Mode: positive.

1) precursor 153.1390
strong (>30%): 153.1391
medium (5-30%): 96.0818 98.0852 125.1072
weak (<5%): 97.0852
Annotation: The ion is C9H17N2+. Retention 702 s.
Peak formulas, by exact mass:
m/z 153.1391 precursor
m/z 125.1072 C7H13N2+
m/z 96.0818 C6H10N+

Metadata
Mass spectrometer: maXis
Method: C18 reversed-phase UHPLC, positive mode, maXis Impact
Run type: blank
Dataset: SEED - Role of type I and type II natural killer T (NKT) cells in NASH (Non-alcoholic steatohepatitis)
